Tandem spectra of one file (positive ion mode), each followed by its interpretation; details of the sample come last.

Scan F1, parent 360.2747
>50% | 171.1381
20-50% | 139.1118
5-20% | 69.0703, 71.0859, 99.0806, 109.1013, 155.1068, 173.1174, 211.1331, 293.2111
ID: Ion C19H38NO5+, likely [M+NH4]+ of C19H34O5; structure open. Class: Fatty Acyls. Confidence 0.97. tR 600 s.
Peak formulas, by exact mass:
  m/z 69.0703 C5H9+
  m/z 71.0859 C5H11+
  m/z 99.0806 C6H11O+
  m/z 109.1013 C8H13+
  m/z 139.1118 C9H15O+
  m/z 155.1068 C9H15O2+
  m/z 171.1381 C10H19O2+
  m/z 173.1174 C9H17O3+
  m/z 293.2111 C18H29O3+ (CH9NO2 lost)

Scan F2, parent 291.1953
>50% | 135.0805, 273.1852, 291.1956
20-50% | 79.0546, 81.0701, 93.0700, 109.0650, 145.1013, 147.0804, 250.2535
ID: Composition C18H27O3+; not identified further. Confidence 1.00. tR 551 s.
Peak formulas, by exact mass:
  m/z 79.0546 C6H7+
  m/z 81.0701 C6H9+
  m/z 93.0700 C7H9+
  m/z 109.0650 C7H9O+
  m/z 135.0805 C9H11O+
  m/z 145.1013 C11H13+
  m/z 147.0804 C10H11O+
  m/z 273.1852 C18H25O2+ (H2O lost)
  m/z 291.1956 C18H27O3+ precursor

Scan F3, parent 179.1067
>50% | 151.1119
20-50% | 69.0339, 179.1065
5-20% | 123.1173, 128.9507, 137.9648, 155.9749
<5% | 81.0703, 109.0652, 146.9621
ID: Composition C11H15O2+; not identified further. Confidence 1.00. tR 578 s.
Peak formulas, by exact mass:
  m/z 69.0339 C4H5O+
  m/z 109.0652 C7H9O+ (C4H6O lost)
  m/z 123.1173 C9H15+ (C2O2 lost)
  m/z 151.1119 C10H15O+ (CO lost)
  m/z 179.1065 C11H15O2+ precursor

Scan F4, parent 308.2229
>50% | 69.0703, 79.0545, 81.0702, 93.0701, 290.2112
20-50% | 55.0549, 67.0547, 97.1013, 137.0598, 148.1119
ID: Composition C18H30NO3+; not identified further. Confidence 1.00. tR 646 s.
Peak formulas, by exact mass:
  m/z 55.0549 C4H7+
  m/z 67.0547 C5H7+
  m/z 69.0703 C5H9+
  m/z 79.0545 C6H7+
  m/z 81.0702 C6H9+
  m/z 93.0701 C7H9+
  m/z 97.1013 C7H13+
  m/z 137.0598 C8H9O2+
  m/z 148.1119 C10H14N+
  m/z 290.2112 C18H28NO2+ (H2O lost)

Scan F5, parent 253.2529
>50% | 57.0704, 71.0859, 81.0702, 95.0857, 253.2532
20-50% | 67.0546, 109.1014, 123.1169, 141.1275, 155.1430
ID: Composition C17H33O+; not identified further. Class: Fatty Acyls. Confidence 1.00. tR 647 s.
Peak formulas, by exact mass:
  m/z 57.0704 C4H9+
  m/z 67.0546 C5H7+
  m/z 71.0859 C5H11+
  m/z 81.0702 C6H9+
  m/z 95.0857 C7H11+
  m/z 109.1014 C8H13+
  m/z 123.1169 C9H15+
  m/z 141.1275 C9H17O+
  m/z 155.1430 C10H19O+ (C7H14 lost)
  m/z 253.2532 C17H33O+ precursor

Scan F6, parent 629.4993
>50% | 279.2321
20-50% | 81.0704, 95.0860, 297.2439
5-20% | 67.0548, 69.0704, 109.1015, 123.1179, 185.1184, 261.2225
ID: Composition C36H69O8+; not identified further. Confidence 0.99. tR 627 s.
Peak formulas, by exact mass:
  m/z 67.0548 C5H7+
  m/z 69.0704 C5H9+
  m/z 81.0704 C6H9+
  m/z 95.0860 C7H11+
  m/z 109.1015 C8H13+
  m/z 123.1179 C9H15+
  m/z 185.1184 C10H17O3+
  m/z 261.2225 C18H29O+
  m/z 279.2321 C18H31O2+

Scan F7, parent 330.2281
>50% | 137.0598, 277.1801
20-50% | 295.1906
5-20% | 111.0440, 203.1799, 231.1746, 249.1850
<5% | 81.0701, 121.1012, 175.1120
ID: Ion C17H32NO5+, likely [M+NH4]+ of C17H28O5; structure open. Confidence 0.98. tR 569 s.
Candidates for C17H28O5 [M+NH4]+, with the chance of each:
  11-(2-hydroxy-3,4-dimethyl-5-oxofuran-2-yl)undecanoic acid, CC1=C(C)C(O)(CCCCCCCCCCC(=O)O)OC1=O, p=41%
  O=C(O)CCCCCCCCCCCCC1=CC(=O)OC1O (in silico), p=3%
  something else, p=56%
Peak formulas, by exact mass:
  m/z 111.0440 C6H7O2+
  m/z 137.0598 C8H9O2+
  m/z 203.1799 C15H23+
  m/z 231.1746 C16H23O+ (CH9NO4 lost)
  m/z 249.1850 C16H25O2+ (CH7NO3 lost)
  m/z 277.1801 C17H25O3+ (2 H2O + NH3 lost)
  m/z 295.1906 C17H27O4+ (H2O + NH3 lost)

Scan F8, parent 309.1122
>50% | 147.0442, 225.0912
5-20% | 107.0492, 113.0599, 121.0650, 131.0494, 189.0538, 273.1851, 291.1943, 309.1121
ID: Formula C19H16O4, ion [M+H]+. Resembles Bisdemethoxycurcumin (O=C(C=Cc1ccc(O)cc1)CC(=O)C=Cc1ccc(O)cc1) but not peak for peak; possibly an isomer. The spectrum does not separate it from 5-hydroxy-1,7-bis(4-hydroxyphenyl)hepta-1,4,6-trien-3-one (O=C(C=Cc1ccc(O)cc1)C=C(O)C=Cc1ccc(O)cc1). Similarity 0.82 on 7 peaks. tR 614 s.
Peak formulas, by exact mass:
  m/z 107.0492 C7H7O+
  m/z 121.0650 C8H9O+
  m/z 131.0494 C9H7O+
  m/z 147.0442 C9H7O2+
  m/z 225.0912 C15H13O2+ (C4H4O2 lost)
  m/z 309.1121 C19H17O4+ precursor

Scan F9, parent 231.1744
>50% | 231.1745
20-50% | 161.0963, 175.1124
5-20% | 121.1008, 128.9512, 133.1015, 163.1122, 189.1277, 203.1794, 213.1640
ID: Composition C16H23O+; not identified further. Confidence 0.99. tR 570 s.
Peak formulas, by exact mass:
  m/z 121.1008 C9H13+
  m/z 133.1015 C10H13+ (C6H10O lost)
  m/z 161.0963 C11H13O+ (C5H10 lost)
  m/z 163.1122 C11H15O+ (C5H8 lost)
  m/z 175.1124 C12H15O+ (C4H8 lost)
  m/z 189.1277 C13H17O+ (C3H6 lost)
  m/z 203.1794 C15H23+ (CO lost)
  m/z 213.1640 C16H21+ (H2O lost)
  m/z 231.1745 C16H23O+ precursor

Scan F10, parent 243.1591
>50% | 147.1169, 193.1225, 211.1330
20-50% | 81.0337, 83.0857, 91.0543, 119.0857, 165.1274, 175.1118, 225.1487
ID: Ion C13H23O4+, likely [M+H]+ of C13H22O4; structure open. Confidence 0.95. tR 599 s.
Peak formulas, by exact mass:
  m/z 81.0337 C5H5O+
  m/z 83.0857 C6H11+
  m/z 91.0543 C7H7+
  m/z 119.0857 C9H11+
  m/z 147.1169 C11H15+ (C2H8O4 lost)
  m/z 165.1274 C11H17O+ (C2H6O3 lost)
  m/z 175.1118 C12H15O+ (CH8O3 lost)
  m/z 193.1225 C12H17O2+ (CH6O2 lost)
  m/z 211.1330 C12H19O3+ (CH4O lost)
  m/z 225.1487 C13H21O3+ (H2O lost)

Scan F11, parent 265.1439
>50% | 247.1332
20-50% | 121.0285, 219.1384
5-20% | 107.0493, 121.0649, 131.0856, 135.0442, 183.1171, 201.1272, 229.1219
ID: Ion C15H21O4+, likely [M+H]+ of C15H20O4; structure open. Confidence 0.91. tR 574 s.
Candidates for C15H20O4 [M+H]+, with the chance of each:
  O=C(O)CCCCCCCC(=O)C=Cc1ccco1 (in silico), p=8%
  14-Hydroxy-Parthenolide, C=C1C(=O)OC2C1CCC(CO)=CCCC1(C)OC21, p=5%
  something else, p=87%
Peak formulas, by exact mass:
  m/z 107.0493 C7H7O+
  m/z 121.0285 C7H5O2+
  m/z 121.0649 C8H9O+
  m/z 131.0856 C10H11+
  m/z 135.0442 C8H7O2+
  m/z 183.1171 C14H15+ (CH6O4 lost)
  m/z 201.1272 C14H17O+ (CH2O2 + H2O lost)
  m/z 219.1384 C14H19O2+ (CH2O2 lost)
  m/z 229.1219 C15H17O2+ (2 H2O lost)
  m/z 247.1332 C15H19O3+ (H2O lost)

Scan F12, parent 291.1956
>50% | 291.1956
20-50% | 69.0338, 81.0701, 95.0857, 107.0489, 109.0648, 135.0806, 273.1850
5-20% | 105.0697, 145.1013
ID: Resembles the [M+H-H2O]+ spectrum of FA 18:3;O2 (m/z 293.2111); the precursor differs by -H2. 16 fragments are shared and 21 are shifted. That gives C18H27O3+. The formula is firmer than the structure. tR 580 s.
Peak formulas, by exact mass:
  m/z 69.0338 C4H5O+
  m/z 81.0701 C6H9+
  m/z 95.0857 C7H11+
  m/z 105.0697 C8H9+
  m/z 107.0489 C7H7O+
  m/z 109.0648 C7H9O+
  m/z 135.0806 C9H11O+
  m/z 145.1013 C11H13+
  m/z 273.1850 C18H25O2+ (H2O lost)
  m/z 291.1956 C18H27O3+ precursor

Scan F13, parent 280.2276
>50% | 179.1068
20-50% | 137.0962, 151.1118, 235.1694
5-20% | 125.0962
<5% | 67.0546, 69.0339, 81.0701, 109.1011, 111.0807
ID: Best ion formula, uncertain: C17H30NO2+. Confidence 0.60. tR 577 s.
Peak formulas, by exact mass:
  m/z 125.0962 C8H13O+
  m/z 137.0962 C9H13O+
  m/z 151.1118 C10H15O+
  m/z 179.1068 C11H15O2+
  m/z 235.1694 C15H23O2+ (C2H7N lost)

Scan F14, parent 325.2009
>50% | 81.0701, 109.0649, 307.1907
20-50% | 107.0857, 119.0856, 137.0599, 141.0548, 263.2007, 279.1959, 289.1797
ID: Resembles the [M+H-2H2O]+ spectrum of FA 18:2;O3 (m/z 293.2111); the precursor differs by +O2. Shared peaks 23, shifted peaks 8. Ion formula C18H29O5+. The scaffold is a hypothesis. tR 554 s.
Peak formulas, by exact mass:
  m/z 81.0701 C6H9+
  m/z 107.0857 C8H11+
  m/z 109.0649 C7H9O+
  m/z 119.0856 C9H11+
  m/z 137.0599 C8H9O2+
  m/z 141.0548 C7H9O3+
  m/z 279.1959 C17H27O3+ (CH2O2 lost)
  m/z 289.1797 C18H25O3+ (2 H2O lost)
  m/z 307.1907 C18H27O4+ (H2O lost)

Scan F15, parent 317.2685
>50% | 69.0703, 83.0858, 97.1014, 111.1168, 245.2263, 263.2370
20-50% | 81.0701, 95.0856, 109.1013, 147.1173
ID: Ion C18H37O4+, likely [M+H]+ of C18H36O4; structure open. Class: Fatty Acyls. Confidence 0.98. tR 606 s.
Peak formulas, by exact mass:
  m/z 69.0703 C5H9+
  m/z 81.0701 C6H9+
  m/z 83.0858 C6H11+
  m/z 95.0856 C7H11+
  m/z 97.1014 C7H13+
  m/z 109.1013 C8H13+
  m/z 111.1168 C8H15+
  m/z 147.1173 C11H15+
  m/z 245.2263 C18H29+ (H8O4 lost)
  m/z 263.2370 C18H31O+ (3 H2O lost)

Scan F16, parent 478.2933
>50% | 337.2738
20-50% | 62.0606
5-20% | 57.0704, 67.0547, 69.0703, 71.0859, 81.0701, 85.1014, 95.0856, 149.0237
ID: LPE 18:2, C23H44NO7P, [M+H]+; lysophosphatidylethanolamine by its class-specific fragments. Double-bond position and branching are not determined. tR 644 s.
Peak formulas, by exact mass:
  m/z 57.0704 C4H9+
  m/z 62.0606 C2H8NO+
  m/z 67.0547 C5H7+
  m/z 69.0703 C5H9+
  m/z 71.0859 C5H11+
  m/z 81.0701 C6H9+
  m/z 85.1014 C6H13+
  m/z 95.0856 C7H11+
  m/z 149.0237 C8H5O3+
  m/z 337.2738 C21H37O3+

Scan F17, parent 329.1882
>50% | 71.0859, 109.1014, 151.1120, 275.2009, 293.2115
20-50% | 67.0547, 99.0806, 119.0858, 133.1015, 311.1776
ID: Ion C18H30ClO3+; neutral C18H29ClO3, RDBE 4; structure open. tR 637 s.
Peak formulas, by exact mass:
  m/z 67.0547 C5H7+
  m/z 71.0859 C5H11+
  m/z 99.0806 C6H11O+
  m/z 109.1014 C8H13+
  m/z 119.0858 C9H11+
  m/z 133.1015 C10H13+
  m/z 151.1120 C10H15O+
  m/z 275.2009 C18H27O2+ (H3ClO lost)
  m/z 293.2115 C18H29O3+ (HCl lost)
  m/z 311.1776 C18H28ClO2+ (H2O lost)

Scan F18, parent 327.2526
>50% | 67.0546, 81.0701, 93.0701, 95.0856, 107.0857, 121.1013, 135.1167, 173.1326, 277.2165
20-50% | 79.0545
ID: Ion C19H35O4+, likely [M+H]+ of C19H34O4; structure open. Class: Fatty Acyls. Confidence 0.80. tR 645 s.
Peak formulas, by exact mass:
  m/z 67.0546 C5H7+
  m/z 79.0545 C6H7+
  m/z 81.0701 C6H9+
  m/z 93.0701 C7H9+
  m/z 95.0856 C7H11+
  m/z 107.0857 C8H11+
  m/z 121.1013 C9H13+
  m/z 135.1167 C10H15+
  m/z 173.1326 C13H17+
  m/z 277.2165 C18H29O2+ (CH6O2 lost)

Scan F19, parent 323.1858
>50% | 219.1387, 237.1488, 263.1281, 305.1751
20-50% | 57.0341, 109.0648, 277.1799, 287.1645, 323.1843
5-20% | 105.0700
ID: Composition C18H27O5+; not identified further. Confidence 0.99. tR 590 s.
Peak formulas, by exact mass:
  m/z 57.0341 C3H5O+
  m/z 105.0700 C8H9+
  m/z 109.0648 C7H9O+
  m/z 219.1387 C14H19O2+
  m/z 237.1488 C14H21O3+ (C4H6O2 lost)
  m/z 263.1281 C15H19O4+ (C3H8O lost)
  m/z 277.1799 C17H25O3+ (CH2O2 lost)
  m/z 287.1645 C18H23O3+ (2 H2O lost)
  m/z 305.1751 C18H25O4+ (H2O lost)
  m/z 323.1843 C18H27O5+ precursor

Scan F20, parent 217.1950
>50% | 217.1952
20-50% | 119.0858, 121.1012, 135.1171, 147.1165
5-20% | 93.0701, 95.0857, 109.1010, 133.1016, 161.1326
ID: Composition C16H25+; not identified further. Confidence 1.00. tR 618 s.
Peak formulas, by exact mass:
  m/z 93.0701 C7H9+
  m/z 95.0857 C7H11+
  m/z 109.1010 C8H13+
  m/z 119.0858 C9H11+ (C7H14 lost)
  m/z 121.1012 C9H13+ (C7H12 lost)
  m/z 133.1016 C10H13+ (C6H12 lost)
  m/z 135.1171 C10H15+ (C6H10 lost)
  m/z 147.1165 C11H15+ (C5H10 lost)
  m/z 161.1326 C12H17+ (C4H8 lost)
  m/z 217.1952 C16H25+ precursor

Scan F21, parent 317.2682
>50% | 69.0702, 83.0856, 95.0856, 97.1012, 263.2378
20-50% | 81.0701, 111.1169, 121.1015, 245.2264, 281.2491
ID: Ion C18H37O4+, likely [M+H]+ of C18H36O4; structure open. Class: Fatty Acyls. Confidence 0.96. tR 586 s.
Peak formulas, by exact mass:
  m/z 69.0702 C5H9+
  m/z 81.0701 C6H9+
  m/z 83.0856 C6H11+
  m/z 95.0856 C7H11+
  m/z 97.1012 C7H13+
  m/z 111.1169 C8H15+
  m/z 121.1015 C9H13+
  m/z 245.2264 C18H29+ (H8O4 lost)
  m/z 263.2378 C18H31O+ (3 H2O lost)

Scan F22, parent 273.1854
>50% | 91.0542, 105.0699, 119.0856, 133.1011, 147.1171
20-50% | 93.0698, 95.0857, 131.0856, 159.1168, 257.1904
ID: Composition C18H25O2+; not identified further. Confidence 0.99. tR 566 s.
Peak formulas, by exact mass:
  m/z 91.0542 C7H7+
  m/z 93.0698 C7H9+
  m/z 95.0857 C7H11+
  m/z 105.0699 C8H9+
  m/z 119.0856 C9H11+
  m/z 131.0856 C10H11+
  m/z 133.1011 C10H13+
  m/z 147.1171 C11H15+
  m/z 159.1168 C12H15+

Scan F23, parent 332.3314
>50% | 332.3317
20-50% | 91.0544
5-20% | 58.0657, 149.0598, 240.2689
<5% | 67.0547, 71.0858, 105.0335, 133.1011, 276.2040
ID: [M]+ of C23H42N: Benzyl-dimethyl-tetradecylammonium, CCCCCCCCCCCCCC[N+](C)(C)Cc1ccccc1, or an isomer much like it. Class: Benzene and substituted derivatives. Confidence 0.92. tR 637 s.
Candidates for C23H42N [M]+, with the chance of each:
  Benzyl-dimethyl-tetradecylammonium, CCCCCCCCCCCCCC[N+](C)(C)Cc1ccccc1, p=92%
  something else, p=8%
Peak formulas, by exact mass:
  m/z 58.0657 C3H8N+
  m/z 71.0858 C5H11+
  m/z 91.0544 C7H7+
  m/z 240.2689 C16H34N+ (C7H8 lost)
  m/z 332.3317 C23H42N+ precursor

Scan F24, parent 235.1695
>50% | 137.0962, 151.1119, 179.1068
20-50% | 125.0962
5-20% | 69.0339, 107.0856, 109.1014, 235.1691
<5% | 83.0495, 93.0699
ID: Composition C15H23O2+; not identified further. Confidence 1.00. tR 576 s.
Peak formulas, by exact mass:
  m/z 69.0339 C4H5O+
  m/z 83.0495 C5H7O+
  m/z 107.0856 C8H11+
  m/z 109.1014 C8H13+
  m/z 125.0962 C8H13O+
  m/z 137.0962 C9H13O+ (C6H10O lost)
  m/z 151.1119 C10H15O+ (C5H8O lost)
  m/z 179.1068 C11H15O2+ (C4H8 lost)
  m/z 235.1691 C15H23O2+ precursor

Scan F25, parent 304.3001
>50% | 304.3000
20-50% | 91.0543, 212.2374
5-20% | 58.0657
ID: [M]+ of C21H38N: Benzododecinium, CCCCCCCCCCCC[N+](C)(C)Cc1ccccc1, or an isomer much like it. Class: Benzene and substituted derivatives. Confidence 0.97. tR 585 s.
Candidates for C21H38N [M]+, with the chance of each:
  Benzododecinium, CCCCCCCCCCCC[N+](C)(C)Cc1ccccc1, p=97%
  something else, p=3%
Peak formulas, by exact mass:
  m/z 58.0657 C3H8N+
  m/z 91.0543 C7H7+
  m/z 212.2374 C14H30N+ (C7H8 lost)
  m/z 304.3000 C21H38N+ precursor

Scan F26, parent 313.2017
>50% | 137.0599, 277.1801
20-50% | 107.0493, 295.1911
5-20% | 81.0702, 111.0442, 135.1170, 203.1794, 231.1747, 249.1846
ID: Ion C17H29O5+, likely [M+H]+ of C17H28O5; structure open. Confidence 0.94. tR 568 s.
Candidates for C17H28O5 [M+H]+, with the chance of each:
  11-(2-hydroxy-3,4-dimethyl-5-oxofuran-2-yl)undecanoic acid, CC1=C(C)C(O)(CCCCCCCCCCC(=O)O)OC1=O, p=46%
  something else, p=54%
Peak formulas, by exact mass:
  m/z 81.0702 C6H9+
  m/z 107.0493 C7H7O+
  m/z 111.0442 C6H7O2+
  m/z 135.1170 C10H15+
  m/z 137.0599 C8H9O2+
  m/z 203.1794 C15H23+
  m/z 231.1747 C16H23O+ (CH6O4 lost)
  m/z 249.1846 C16H25O2+ (CH2O2 + H2O lost)
  m/z 277.1801 C17H25O3+ (2 H2O lost)
  m/z 295.1911 C17H27O4+ (H2O lost)

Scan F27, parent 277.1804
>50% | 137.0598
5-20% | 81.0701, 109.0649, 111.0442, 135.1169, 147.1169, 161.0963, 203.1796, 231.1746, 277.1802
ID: Composition C17H25O3+; not identified further. Confidence 1.00. tR 567 s.
Peak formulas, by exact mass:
  m/z 81.0701 C6H9+
  m/z 109.0649 C7H9O+
  m/z 111.0442 C6H7O2+
  m/z 135.1169 C10H15+
  m/z 137.0598 C8H9O2+
  m/z 147.1169 C11H15+
  m/z 161.0963 C11H13O+
  m/z 203.1796 C15H23+ (C2H2O3 lost)
  m/z 231.1746 C16H23O+ (CH2O2 lost)
  m/z 277.1802 C17H25O3+ precursor

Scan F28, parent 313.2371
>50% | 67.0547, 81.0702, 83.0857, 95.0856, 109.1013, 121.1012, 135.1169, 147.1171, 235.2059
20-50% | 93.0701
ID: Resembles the [M+H-H2O]+ spectrum of FA 18:2;O (m/z 279.2319); the precursor differs by +H2O2. (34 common, 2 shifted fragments) Ion formula C18H33O4+. Probably two hydroxyls across a double bond; the site is not known. The link is tentative. tR 614 s.
Peak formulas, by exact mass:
  m/z 67.0547 C5H7+
  m/z 81.0702 C6H9+
  m/z 83.0857 C6H11+
  m/z 93.0701 C7H9+
  m/z 95.0856 C7H11+
  m/z 109.1013 C8H13+
  m/z 121.1012 C9H13+
  m/z 135.1169 C10H15+
  m/z 147.1171 C11H15+

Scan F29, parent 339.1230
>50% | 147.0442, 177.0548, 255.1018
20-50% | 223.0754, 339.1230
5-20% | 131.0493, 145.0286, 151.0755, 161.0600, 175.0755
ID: Neutral formula C20H18O5 ([M+H]+); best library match Demethoxycurcumin, SMILES COc1cc(C=CC(=O)CC(=O)C=Cc2ccc(O)cc2)ccc1O. tR 616 s.
Peak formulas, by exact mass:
  m/z 131.0493 C9H7O+
  m/z 145.0286 C9H5O2+
  m/z 147.0442 C9H7O2+ coumaroyl acylium
  m/z 151.0755 C9H11O2+
  m/z 161.0600 C10H9O2+ (*CC(=O)C=Cc1ccc(O)cc1)
  m/z 175.0755 C11H11O2+
  m/z 177.0548 C10H9O3+ feruloyl acylium
  m/z 223.0754 C15H11O2+
  m/z 255.1018 C16H15O3+ (C4H4O2 lost)
  m/z 339.1230 C20H19O5+ precursor

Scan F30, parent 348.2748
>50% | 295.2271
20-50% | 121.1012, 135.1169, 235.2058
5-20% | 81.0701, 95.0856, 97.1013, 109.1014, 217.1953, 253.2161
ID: Ion C18H38NO5+, likely [M+NH4]+ of C18H34O5; structure open. Confidence 0.99. tR 617 s.
Peak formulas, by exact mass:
  m/z 81.0701 C6H9+
  m/z 95.0856 C7H11+
  m/z 97.1013 C7H13+
  m/z 109.1014 C8H13+
  m/z 121.1012 C9H13+
  m/z 135.1169 C10H15+
  m/z 217.1953 C16H25+
  m/z 235.2058 C16H27O+
  m/z 253.2161 C16H29O2+ (C2H9NO3 lost)
  m/z 295.2271 C18H31O3+ (2 H2O + NH3 lost)

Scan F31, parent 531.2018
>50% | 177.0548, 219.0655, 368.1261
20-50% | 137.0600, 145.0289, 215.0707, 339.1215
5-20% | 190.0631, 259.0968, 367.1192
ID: Best ion formula, uncertain: C31H31O8+. Confidence 0.54. tR 639 s.
Peak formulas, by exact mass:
  m/z 137.0600 C8H9O2+
  m/z 145.0289 C9H5O2+
  m/z 177.0548 C10H9O3+
  m/z 190.0631 C11H10O3+•
  m/z 215.0707 C13H11O3+
  m/z 219.0655 C12H11O4+
  m/z 259.0968 C15H15O4+
  m/z 367.1192 C21H19O6+
  m/z 368.1261 C21H20O6+•

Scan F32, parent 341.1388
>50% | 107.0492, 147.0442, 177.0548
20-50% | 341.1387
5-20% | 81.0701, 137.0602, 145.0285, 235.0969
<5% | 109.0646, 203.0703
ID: Composition C20H21O5+; not identified further. Class: Diarylheptanoids. Confidence 1.00. tR 603 s.
Peak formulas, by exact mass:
  m/z 81.0701 C6H9+
  m/z 107.0492 C7H7O+
  m/z 137.0602 C8H9O2+
  m/z 145.0285 C9H5O2+
  m/z 147.0442 C9H7O2+
  m/z 177.0548 C10H9O3+
  m/z 203.0703 C12H11O3+
  m/z 235.0969 C13H15O4+
  m/z 341.1387 C20H21O5+ precursor

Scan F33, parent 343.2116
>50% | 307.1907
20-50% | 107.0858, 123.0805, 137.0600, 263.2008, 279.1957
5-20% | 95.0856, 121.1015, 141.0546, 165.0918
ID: Composition C18H31O6+; not identified further. Confidence 1.00. tR 555 s.
Peak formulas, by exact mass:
  m/z 95.0856 C7H11+
  m/z 107.0858 C8H11+
  m/z 121.1015 C9H13+
  m/z 123.0805 C8H11O+
  m/z 137.0600 C8H9O2+
  m/z 141.0546 C7H9O3+
  m/z 165.0918 C10H13O2+
  m/z 263.2008 C17H27O2+ (CH4O4 lost)
  m/z 279.1957 C17H27O3+ (CH2O2 + H2O lost)
  m/z 307.1907 C18H27O4+ (2 H2O lost)

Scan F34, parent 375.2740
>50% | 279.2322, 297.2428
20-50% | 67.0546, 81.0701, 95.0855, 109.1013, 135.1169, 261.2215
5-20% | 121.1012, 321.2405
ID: Ion C20H39O6+, likely [M+H]+ of C20H38O6; structure open. Class: Fatty Acyls. Confidence 0.99. tR 589 s.
Peak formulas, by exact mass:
  m/z 67.0546 C5H7+
  m/z 81.0701 C6H9+
  m/z 95.0855 C7H11+
  m/z 109.1013 C8H13+
  m/z 121.1012 C9H13+
  m/z 135.1169 C10H15+
  m/z 261.2215 C18H29O+
  m/z 279.2322 C18H31O2+ (C2H8O4 lost)
  m/z 297.2428 C18H33O3+ (C2H6O3 lost)

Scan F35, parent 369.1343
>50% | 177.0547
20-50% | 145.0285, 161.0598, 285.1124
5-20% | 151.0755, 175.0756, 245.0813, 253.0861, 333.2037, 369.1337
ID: [M+H]+, C21H20O6, COc1cc(C=CC(=O)CC(=O)C=Cc2ccc(O)c(OC)c2)ccc1O, curcumin [level 2] Alternative with the same formula: COc1ccc(C=CC(=O)CC(=O)C=Cc2cccc(O)c2OC)cc1O. Belongs to Phenylpropanoids and polyketides / Diarylheptanoids. tR 622 s.
Peak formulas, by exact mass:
  m/z 145.0285 C9H5O2+
  m/z 151.0755 C9H11O2+
  m/z 161.0598 C10H9O2+
  m/z 175.0756 C11H11O2+
  m/z 177.0547 C10H9O3+
  m/z 245.0813 C14H13O4+
  m/z 253.0861 C16H13O3+
  m/z 285.1124 C17H17O4+ (C4H4O2 lost)
  m/z 369.1337 C21H21O6+ precursor

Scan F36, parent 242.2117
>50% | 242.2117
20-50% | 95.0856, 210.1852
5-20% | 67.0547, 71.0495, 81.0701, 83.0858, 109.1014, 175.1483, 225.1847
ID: Composition C14H28NO2+; not identified further. Confidence 1.00. tR 590 s.
Peak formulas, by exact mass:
  m/z 67.0547 C5H7+
  m/z 71.0495 C4H7O+
  m/z 81.0701 C6H9+
  m/z 83.0858 C6H11+
  m/z 95.0856 C7H11+
  m/z 109.1014 C8H13+
  m/z 175.1483 C13H19+ (CH9NO2 lost)
  m/z 210.1852 C13H24NO+ (CH4O lost)
  m/z 225.1847 C14H25O2+ (NH3 lost)
  m/z 242.2117 C14H28NO2+ precursor

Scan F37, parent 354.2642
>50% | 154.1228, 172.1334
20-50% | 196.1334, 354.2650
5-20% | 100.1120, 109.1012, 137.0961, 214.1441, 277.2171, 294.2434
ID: Composition C20H36NO4+; not identified further. Confidence 0.98. tR 626 s.
Peak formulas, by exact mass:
  m/z 100.1120 C6H14N+
  m/z 109.1012 C8H13+
  m/z 137.0961 C9H13O+
  m/z 154.1228 C9H16NO+
  m/z 172.1334 C9H18NO2+
  m/z 196.1334 C11H18NO2+
  m/z 214.1441 C11H20NO3+
  m/z 277.2171 C18H29O2+ (C2H7NO2 lost)
  m/z 294.2434 C18H32NO2+ (C2H4O2 lost)
  m/z 354.2650 C20H36NO4+ precursor

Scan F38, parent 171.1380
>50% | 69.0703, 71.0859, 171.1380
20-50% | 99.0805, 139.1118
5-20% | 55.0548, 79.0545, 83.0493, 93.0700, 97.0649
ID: Composition C10H19O2+; not identified further. Confidence 1.00. tR 600 s.
Peak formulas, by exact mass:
  m/z 55.0548 C4H7+
  m/z 69.0703 C5H9+
  m/z 71.0859 C5H11+
  m/z 79.0545 C6H7+ (C4H12O2 lost)
  m/z 83.0493 C5H7O+ (C5H12O lost)
  m/z 93.0700 C7H9+ (C3H10O2 lost)
  m/z 97.0649 C6H9O+ (C4H10O lost)
  m/z 99.0805 C6H11O+ (C4H8O lost)
  m/z 139.1118 C9H15O+ (CH4O lost)
  m/z 171.1380 C10H19O2+ precursor

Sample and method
Mass spectrometer: Q Exactive
Material: Pickles
Method: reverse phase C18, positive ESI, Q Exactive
Extract: methanol-water 1:1
Dataset: Burger ingredients common human diet
